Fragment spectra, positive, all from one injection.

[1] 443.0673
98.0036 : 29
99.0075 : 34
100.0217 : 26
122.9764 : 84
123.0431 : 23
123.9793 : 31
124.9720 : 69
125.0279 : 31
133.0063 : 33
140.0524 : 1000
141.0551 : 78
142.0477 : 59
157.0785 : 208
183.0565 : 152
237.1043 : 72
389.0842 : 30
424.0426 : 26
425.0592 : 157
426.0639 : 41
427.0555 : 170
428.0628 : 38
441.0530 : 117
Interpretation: Formula C14H12F2N8O5S ([M+H]+), rings plus double bonds: 12. No structure assigned. Retention 3.4 min.
Peak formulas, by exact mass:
  m/z 140.0524 C7H10NS+
  m/z 425.0592 C14H11F2N8O4S+ (H2O lost)

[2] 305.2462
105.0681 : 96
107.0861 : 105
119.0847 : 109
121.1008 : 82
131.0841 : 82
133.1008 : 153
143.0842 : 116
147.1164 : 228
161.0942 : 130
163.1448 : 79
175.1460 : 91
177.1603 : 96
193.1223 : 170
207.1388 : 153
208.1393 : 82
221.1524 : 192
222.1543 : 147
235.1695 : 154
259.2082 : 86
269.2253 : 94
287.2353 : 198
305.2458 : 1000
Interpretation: Composition C20H33O2+; not identified further. Retention 7.7 min.
Peak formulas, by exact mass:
  m/z 107.0861 C8H11+
  m/z 119.0847 C9H11+
  m/z 121.1008 C9H13+
  m/z 131.0841 C10H11+
  m/z 133.1008 C10H13+
  m/z 143.0842 C11H11+
  m/z 147.1164 C11H15+
  m/z 193.1223 C12H17O2+
  m/z 221.1524 C14H21O2+ (C6H12 lost)
  m/z 235.1695 C15H23O2+ (C5H10 lost)
  m/z 269.2253 C20H29+ (2 H2O lost)
  m/z 287.2353 C20H31O+ (H2O lost)
  m/z 305.2458 precursor

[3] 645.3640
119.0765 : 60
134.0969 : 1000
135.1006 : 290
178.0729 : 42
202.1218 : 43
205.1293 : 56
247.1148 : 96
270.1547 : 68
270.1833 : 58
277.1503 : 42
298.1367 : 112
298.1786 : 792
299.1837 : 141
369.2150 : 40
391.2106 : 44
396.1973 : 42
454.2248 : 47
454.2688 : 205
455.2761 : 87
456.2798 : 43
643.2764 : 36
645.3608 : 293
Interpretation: C37H49N4O6+; most likely C37H48N4O6 as [M+H]+. No structure assigned. Likely class: Carboxylic acids and derivatives. Retention 3.6 min.
Peak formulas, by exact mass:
  m/z 134.0969 C9H12N+
  m/z 202.1218 C13H16NO+
  m/z 205.1293 C7H17N4O3+
  m/z 277.1503 C10H21N4O5+
  m/z 298.1786 C19H24NO2+
  m/z 369.2150 C22H29N2O3+
  m/z 454.2688 C26H36N3O4+
  m/z 645.3608 precursor

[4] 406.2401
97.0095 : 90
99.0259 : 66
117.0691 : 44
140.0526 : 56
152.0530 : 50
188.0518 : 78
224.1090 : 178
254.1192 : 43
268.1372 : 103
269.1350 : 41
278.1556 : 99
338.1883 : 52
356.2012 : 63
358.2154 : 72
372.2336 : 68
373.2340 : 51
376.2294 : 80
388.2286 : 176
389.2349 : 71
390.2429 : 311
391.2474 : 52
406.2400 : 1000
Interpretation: Ion C23H36NO3S+; neutral C23H35NO3S, RDBE 7; structure open. Retention 3.2 min.
Peak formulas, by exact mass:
  m/z 97.0095 C5H5S+
  m/z 99.0259 C5H7S+
  m/z 117.0691 C9H9+
  m/z 140.0526 C7H10NS+
  m/z 152.0530 C8H10NS+
  m/z 188.0518 C11H10NS+
  m/z 224.1090 C12H18NOS+
  m/z 254.1192 C13H20NO2S+
  m/z 268.1372 C14H22NO2S+
  m/z 278.1556 C16H24NOS+
  m/z 338.1883 C19H30O3S+•
  m/z 356.2012 C22H30NOS+ (CH6O2 lost)
  m/z 376.2294 C22H34NO2S+ (CH2O lost)
  m/z 388.2286 C23H34NO2S+ (H2O lost)
  m/z 406.2400 precursor

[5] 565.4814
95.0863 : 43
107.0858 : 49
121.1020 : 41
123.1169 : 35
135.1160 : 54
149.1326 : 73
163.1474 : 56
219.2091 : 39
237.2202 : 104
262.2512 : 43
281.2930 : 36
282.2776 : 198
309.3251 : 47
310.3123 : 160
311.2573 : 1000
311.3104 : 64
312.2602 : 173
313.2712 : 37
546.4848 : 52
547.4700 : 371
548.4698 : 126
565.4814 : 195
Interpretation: C35H65O5+; most likely C35H64O5 as [M+H]+. No structure assigned. Likely class: Glycerolipids. Retention 10.6 min.
Peak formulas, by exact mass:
  m/z 107.0858 C8H11+
  m/z 135.1160 C10H15+
  m/z 149.1326 C11H17+
  m/z 163.1474 C12H19+
  m/z 237.2202 C16H29O+
  m/z 311.2573 C19H35O3+
  m/z 547.4700 C35H63O4+ (H2O lost)
  m/z 565.4814 precursor

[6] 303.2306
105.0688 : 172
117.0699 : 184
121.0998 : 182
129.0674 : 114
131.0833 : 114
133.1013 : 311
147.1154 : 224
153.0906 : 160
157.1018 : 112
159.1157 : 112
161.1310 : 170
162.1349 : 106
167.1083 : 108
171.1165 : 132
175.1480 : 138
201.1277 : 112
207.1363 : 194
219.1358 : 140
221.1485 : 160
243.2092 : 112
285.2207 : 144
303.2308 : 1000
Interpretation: Composition C20H31O2+; not identified further. Retention 7.1 min.
Peak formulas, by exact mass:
  m/z 105.0688 C8H9+
  m/z 117.0699 C9H9+
  m/z 121.0998 C9H13+
  m/z 133.1013 C10H13+
  m/z 147.1154 C11H15+
  m/z 153.0906 C9H13O2+
  m/z 159.1157 C12H15+
  m/z 161.1310 C12H17+
  m/z 171.1165 C13H15+
  m/z 175.1480 C13H19+
  m/z 201.1277 C14H17O+
  m/z 207.1363 C13H19O2+ (C7H12 lost)
  m/z 243.2092 C18H27+ (C2H4O2 lost)
  m/z 285.2207 C20H29O+ (H2O lost)
  m/z 303.2308 precursor

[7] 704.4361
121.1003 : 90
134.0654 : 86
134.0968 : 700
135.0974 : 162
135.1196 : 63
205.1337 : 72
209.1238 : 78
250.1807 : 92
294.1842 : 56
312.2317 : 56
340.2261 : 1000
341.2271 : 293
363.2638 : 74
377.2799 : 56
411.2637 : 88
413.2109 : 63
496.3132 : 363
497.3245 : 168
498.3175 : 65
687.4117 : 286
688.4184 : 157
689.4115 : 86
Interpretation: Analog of Carmabin B (COc1ccc(CC(C(N)=O)N(C)C(=O)C(C)N(C)C(=O)C(C)NC(=O)C(Cc2ccccc2)N(C)C(=O)C(C)CC(C)CCCCC(C)=O)cc1); mass difference -18.0106, -H2O. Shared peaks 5, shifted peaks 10. Ion formula C40H58N5O6+. The formula is firmer than the structure. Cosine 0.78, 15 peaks. Retention 5.0 min.
Peak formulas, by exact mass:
  m/z 134.0968 C9H12N+
  m/z 209.1238 C6H17N4O4+
  m/z 250.1807 C15H24NO2+
  m/z 294.1842 C20H24NO+
  m/z 312.2317 C21H30NO+
  m/z 340.2261 C22H30NO2+
  m/z 411.2637 C25H35N2O3+
  m/z 687.4117 C40H55N4O6+ (NH3 lost)
  m/z 688.4184 C40H56N4O6+•

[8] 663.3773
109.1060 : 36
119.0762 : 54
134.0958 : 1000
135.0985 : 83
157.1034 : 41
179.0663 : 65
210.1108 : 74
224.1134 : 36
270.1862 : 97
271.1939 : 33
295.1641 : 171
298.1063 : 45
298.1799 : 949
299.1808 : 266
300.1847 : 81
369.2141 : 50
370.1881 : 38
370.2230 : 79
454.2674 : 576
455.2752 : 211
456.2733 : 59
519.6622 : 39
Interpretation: C37H51N4O7+; most likely C37H50N4O7 as [M+H]+. No structure assigned. Likely class: Carboxylic acids and derivatives. Retention 3.9 min.
Peak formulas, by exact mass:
  m/z 134.0958 C9H12N+
  m/z 179.0663 C5H11N2O5+
  m/z 295.1641 C15H23N2O4+
  m/z 298.1063 C17H16NO4+
  m/z 298.1799 C19H24NO2+
  m/z 370.2230 C19H32NO6+
  m/z 454.2674 C26H36N3O4+
  m/z 455.2752 C23H39N2O7+
Structure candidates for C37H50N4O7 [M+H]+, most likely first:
  C#CCCCCC(C)C(=O)N(C)C(Cc1ccccc1)C(=O)NC(C)C(=O)N(C)C(C)C(=O)N(C)C(Cc1ccc(OC)cc1)C(=O)O (in silico): 0.13
  other: 0.87

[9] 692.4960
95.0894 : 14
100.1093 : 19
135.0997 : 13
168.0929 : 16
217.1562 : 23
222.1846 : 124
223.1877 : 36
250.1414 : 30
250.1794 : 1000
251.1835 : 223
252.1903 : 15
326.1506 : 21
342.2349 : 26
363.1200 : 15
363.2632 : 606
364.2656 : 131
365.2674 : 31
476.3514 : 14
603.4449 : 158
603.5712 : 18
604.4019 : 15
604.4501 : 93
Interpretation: C37H66N5O7+; most likely C37H65N5O7 as [M+H]+. No structure assigned. Likely class: Carboxylic acids and derivatives. Retention 4.9 min.
Peak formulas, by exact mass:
  m/z 222.1846 C14H24NO+
  m/z 250.1794 C15H24NO2+
  m/z 363.2632 C21H35N2O3+
  m/z 603.4449 C34H59N4O5+ (C3H7NO2 lost)
Structure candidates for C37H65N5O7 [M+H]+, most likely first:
  C#CCCCCC(C)C(=O)N(C)C(C(=O)N(C)C(C(=O)NC(C(=O)N(C)C(C(=O)NC(C)C(=O)O)C(C)CC)C(C)CC)C(C)C)C(C)C (in silico): 0.22
  other: 0.78

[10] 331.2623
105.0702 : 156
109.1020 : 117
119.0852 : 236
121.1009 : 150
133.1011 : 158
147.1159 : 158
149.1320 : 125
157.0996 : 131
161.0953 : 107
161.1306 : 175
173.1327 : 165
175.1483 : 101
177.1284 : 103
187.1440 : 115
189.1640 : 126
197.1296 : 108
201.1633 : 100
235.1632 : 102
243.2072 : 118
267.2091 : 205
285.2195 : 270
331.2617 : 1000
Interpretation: Composition C22H35O2+; not identified further. Likely class: Fatty Acyls. Retention 8.8 min.
Peak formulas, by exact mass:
  m/z 105.0702 C8H9+
  m/z 119.0852 C9H11+
  m/z 121.1009 C9H13+
  m/z 133.1011 C10H13+
  m/z 147.1159 C11H15+
  m/z 149.1320 C11H17+
  m/z 161.0953 C11H13O+
  m/z 173.1327 C13H17+
  m/z 175.1483 C13H19+
  m/z 189.1640 C14H21+
  m/z 201.1633 C15H21+
  m/z 267.2091 C20H27+ (C2H8O2 lost)
  m/z 285.2195 C20H29O+ (C2H6O lost)
  m/z 331.2617 precursor

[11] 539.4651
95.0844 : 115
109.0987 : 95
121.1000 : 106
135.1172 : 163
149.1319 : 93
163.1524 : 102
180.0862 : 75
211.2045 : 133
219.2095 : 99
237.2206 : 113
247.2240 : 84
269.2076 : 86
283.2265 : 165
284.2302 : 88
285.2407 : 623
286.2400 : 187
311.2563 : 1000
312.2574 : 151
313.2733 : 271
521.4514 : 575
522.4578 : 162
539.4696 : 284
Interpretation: C33H63O5+; most likely C33H62O5 as [M+H]+. No structure assigned. Likely class: Glycerolipids. Retention 10.5 min.
Peak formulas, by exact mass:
  m/z 95.0844 C7H11+
  m/z 121.1000 C9H13+
  m/z 135.1172 C10H15+
  m/z 149.1319 C11H17+
  m/z 211.2045 C14H27O+
  m/z 219.2095 C16H27+
  m/z 237.2206 C16H29O+
  m/z 283.2265 C17H31O3+
  m/z 285.2407 C17H33O3+
  m/z 311.2563 C19H35O3+
  m/z 313.2733 C19H37O3+
  m/z 539.4696 precursor

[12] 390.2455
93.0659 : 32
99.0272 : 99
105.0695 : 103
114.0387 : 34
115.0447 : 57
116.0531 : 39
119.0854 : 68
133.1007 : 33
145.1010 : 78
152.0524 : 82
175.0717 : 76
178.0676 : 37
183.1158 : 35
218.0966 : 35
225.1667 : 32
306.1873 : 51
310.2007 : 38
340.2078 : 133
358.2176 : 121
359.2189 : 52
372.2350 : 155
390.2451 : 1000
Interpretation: Composition C23H36NO2S+; not identified further. Retention 4.5 min.
Peak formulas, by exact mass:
  m/z 105.0695 C8H9+
  m/z 116.0531 C5H10NS+
  m/z 119.0854 C9H11+
  m/z 133.1007 C10H13+
  m/z 145.1010 C11H13+
  m/z 152.0524 C8H10NS+
  m/z 178.0676 C10H12NS+
  m/z 183.1158 C14H15+
  m/z 225.1667 C14H25S+
  m/z 306.1873 C18H28NOS+ (C5H8O lost)
  m/z 340.2078 C22H30NS+ (CH6O2 lost)
  m/z 358.2176 C22H32NOS+ (CH4O lost)
  m/z 372.2350 C23H34NOS+ (H2O lost)
  m/z 390.2451 precursor
Structure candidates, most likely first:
  CCC(=O)CC(CCC=CC=CCCC=CC1CSC(C2CC2C)=N1)OC as [M+H]+: 0.14
  CC(=Cc1csc(C)n1)C(O)CC=CCCCC(C)C(O)C(C)C(=O)C(C)C as [M+H-H2O]+: 0.03
  C=CCC(CCC(=CC=CCCC=CC1CSC(C2CC2C)=N1)CO)OC as [M+H]+ (in silico): 0.03
  other: 0.80

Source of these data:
Source: Alcyonacea (coral)
Mass spectrometer: maXis 4G
Preparation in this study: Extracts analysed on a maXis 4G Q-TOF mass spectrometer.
Study design: Extracts of coral samples and some cyanobacterial collections were profiled by LC-MS/MS for a GNPS molecular networking survey.
Method: maXis 4G, LC-MS/MS
Material: coral extract
Data set: SIO coral
